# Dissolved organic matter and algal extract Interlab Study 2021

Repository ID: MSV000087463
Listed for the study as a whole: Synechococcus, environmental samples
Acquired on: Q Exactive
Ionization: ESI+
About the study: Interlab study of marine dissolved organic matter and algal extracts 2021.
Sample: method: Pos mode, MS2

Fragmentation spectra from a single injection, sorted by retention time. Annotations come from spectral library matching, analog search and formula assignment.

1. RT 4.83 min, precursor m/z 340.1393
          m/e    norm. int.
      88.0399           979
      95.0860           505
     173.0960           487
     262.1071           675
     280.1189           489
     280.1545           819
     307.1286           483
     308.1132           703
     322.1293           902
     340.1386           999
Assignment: Likely formula C16H21NO7 ([M+H]+, ion C16H22NO7+).
Fragment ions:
- m/z 340.1386 C16H22NO7+ precursor
- m/z 322.1293 C16H20NO6+ (H2O lost)
- m/z 308.1132 C15H18NO6+ (CH4O lost)
- m/z 280.1189 C14H18NO5+ (C2H4O2 lost)
- m/z 262.1071 C14H16NO4+ (C2H6O3 lost)
- m/z 173.0960 C12H13O+
- m/z 95.0860 C7H11+
- m/z 88.0399 C3H6NO2+

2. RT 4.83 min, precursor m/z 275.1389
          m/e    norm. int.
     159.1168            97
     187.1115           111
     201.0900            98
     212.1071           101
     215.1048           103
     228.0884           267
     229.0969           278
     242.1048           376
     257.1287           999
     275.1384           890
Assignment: Likely formula C15H18N2O3 ([M+H]+, ion C15H19N2O3+).
Fragment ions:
- m/z 275.1384 C15H19N2O3+ precursor
- m/z 257.1287 C15H17N2O2+ (H2O lost)
- m/z 242.1048 C14H14N2O2+•
- m/z 229.0969 C13H13N2O2+ (C2H6O lost)
- m/z 212.1071 C14H14NO+ (CH5NO2 lost)
- m/z 187.1115 C13H15O+ (C2H4N2O2 lost)
- m/z 159.1168 C12H15+

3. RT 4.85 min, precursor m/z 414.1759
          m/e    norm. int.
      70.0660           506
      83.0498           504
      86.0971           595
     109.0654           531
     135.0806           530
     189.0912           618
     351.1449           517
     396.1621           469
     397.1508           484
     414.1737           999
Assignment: Ion formula C19H28NO9+; adduct and structure open.
Fragment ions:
- m/z 414.1737 C19H28NO9+ precursor
- m/z 397.1508 C19H25O9+ (NH3 lost)
- m/z 351.1449 C18H23O7+ (CH5NO2 lost)
- m/z 189.0912 C12H13O2+
- m/z 135.0806 C9H11O+
- m/z 109.0654 C7H9O+
- m/z 83.0498 C5H7O+

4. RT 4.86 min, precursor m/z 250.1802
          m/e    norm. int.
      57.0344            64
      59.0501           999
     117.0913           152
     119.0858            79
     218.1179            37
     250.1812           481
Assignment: Ion formula C15H24NO2+; adduct and structure open.
Fragment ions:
- m/z 250.1812 C15H24NO2+ precursor
- m/z 119.0858 C9H11+
- m/z 117.0913 C6H13O2+
- m/z 59.0501 C3H7O+
- m/z 57.0344 C3H5O+

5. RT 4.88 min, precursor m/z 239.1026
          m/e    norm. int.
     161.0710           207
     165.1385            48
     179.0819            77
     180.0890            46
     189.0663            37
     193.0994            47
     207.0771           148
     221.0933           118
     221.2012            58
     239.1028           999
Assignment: Ion formula C11H15N2O4+; adduct and structure open.
Fragment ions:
- m/z 239.1028 C11H15N2O4+ precursor
- m/z 221.0933 C11H13N2O3+ (H2O lost)
- m/z 207.0771 C10H11N2O3+ (CH4O lost)
- m/z 189.0663 C10H9N2O2+ (CH6O2 lost)
- m/z 180.0890 C9H12N2O2+•
- m/z 179.0819 C9H11N2O2+ (C2H4O2 lost)
- m/z 161.0710 C9H9N2O+ (C2H6O3 lost)

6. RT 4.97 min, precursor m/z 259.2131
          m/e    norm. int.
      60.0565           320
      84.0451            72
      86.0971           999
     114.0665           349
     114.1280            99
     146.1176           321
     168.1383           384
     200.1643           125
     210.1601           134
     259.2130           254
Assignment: Formula only (level 4): C12H26N4O2, [M+H]+.
Fragment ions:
- m/z 259.2130 C12H27N4O2+ precursor
- m/z 210.1601 C11H20N3O+ (CH7NO lost)
- m/z 200.1643 C11H22NO2+ (CH5N3 lost)
- m/z 168.1383 C10H18NO+ (C2H9N3O lost)
- m/z 146.1176 C7H16NO2+
- m/z 114.1280 C7H16N+
- m/z 114.0665 C4H8N3O+
- m/z 86.0971 C5H12N+
- m/z 84.0451 C4H6NO+

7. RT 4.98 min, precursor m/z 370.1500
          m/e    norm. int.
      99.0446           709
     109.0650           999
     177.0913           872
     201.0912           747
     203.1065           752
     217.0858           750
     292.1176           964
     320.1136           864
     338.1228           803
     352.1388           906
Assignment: Ion formula C17H24NO8+; adduct and structure open.
Fragment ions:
- m/z 352.1388 C17H22NO7+ (H2O lost)
- m/z 320.1136 C16H18NO6+ (CH6O2 lost)
- m/z 217.0858 C13H13O3+
- m/z 203.1065 C13H15O2+
- m/z 201.0912 C13H13O2+
- m/z 177.0913 C11H13O2+
- m/z 109.0650 C7H9O+
- m/z 99.0446 C5H7O2+

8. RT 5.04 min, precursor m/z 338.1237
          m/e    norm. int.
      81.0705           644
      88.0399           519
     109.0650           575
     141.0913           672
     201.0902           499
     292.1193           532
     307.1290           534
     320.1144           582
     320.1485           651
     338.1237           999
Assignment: Ion formula C16H20NO7+; adduct and structure open.
Fragment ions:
- m/z 338.1237 C16H20NO7+ precursor
- m/z 320.1144 C16H18NO6+ (H2O lost)
- m/z 292.1193 C15H18NO5+ (CH2O2 lost)
- m/z 141.0913 C8H13O2+
- m/z 109.0650 C7H9O+
- m/z 88.0399 C3H6NO2+
- m/z 81.0705 C6H9+

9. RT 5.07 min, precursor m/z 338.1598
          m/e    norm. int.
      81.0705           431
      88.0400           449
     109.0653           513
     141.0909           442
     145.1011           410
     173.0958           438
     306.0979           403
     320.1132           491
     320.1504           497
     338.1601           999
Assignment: Ion formula C17H24NO6+; adduct and structure open.
Fragment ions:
- m/z 338.1601 C17H24NO6+ precursor
- m/z 320.1504 C17H22NO5+ (H2O lost)
- m/z 173.0958 C12H13O+
- m/z 145.1011 C11H13+
- m/z 141.0909 C8H13O2+
- m/z 109.0653 C7H9O+
- m/z 88.0400 C3H6NO2+
- m/z 81.0705 C6H9+

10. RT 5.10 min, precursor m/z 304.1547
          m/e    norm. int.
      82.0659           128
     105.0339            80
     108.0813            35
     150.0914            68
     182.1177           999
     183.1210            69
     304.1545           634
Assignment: C17H21NO4, seen as [M+H]+. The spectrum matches Cocaine, COC(=O)C1C(OC(=O)c2ccccc2)CC2CCC1N2C (MSI level 2).
Fragment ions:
- m/z 304.1545 C17H22NO4+ precursor
- m/z 182.1177 C10H16NO2+ (piece *C1CC2CCC(C1C(=O)OC)N2C)
- m/z 150.0914 C9H12NO+
- m/z 108.0813 C7H10N+
- m/z 105.0339 C7H5O+ benzoyl
- m/z 82.0659 C5H8N+

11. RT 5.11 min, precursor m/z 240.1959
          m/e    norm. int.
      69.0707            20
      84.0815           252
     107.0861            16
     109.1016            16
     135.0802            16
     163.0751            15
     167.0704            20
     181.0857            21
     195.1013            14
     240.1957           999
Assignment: Ion formula C14H26NO2+; adduct and structure open.
Fragment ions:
- m/z 240.1957 C14H26NO2+ precursor
- m/z 109.1016 C8H13+
- m/z 107.0861 C8H11+
- m/z 84.0815 C5H10N+
- m/z 69.0707 C5H9+

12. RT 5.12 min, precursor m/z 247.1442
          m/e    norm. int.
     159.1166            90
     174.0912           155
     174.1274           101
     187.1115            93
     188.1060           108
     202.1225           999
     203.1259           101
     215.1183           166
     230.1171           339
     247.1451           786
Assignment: Ion formula C14H19N2O2+; adduct and structure open.
Fragment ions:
- m/z 247.1451 C14H19N2O2+ precursor
- m/z 215.1183 C13H15N2O+ (CH4O lost)
- m/z 202.1225 C13H16NO+ (CH3NO lost)
- m/z 187.1115 C13H15O+ (CH4N2O lost)
- m/z 174.1274 C12H16N+ (C2H3NO2 lost)
- m/z 174.0912 C11H12NO+ (C3H7NO lost)
- m/z 159.1166 C12H15+ (C2H4N2O2 lost)
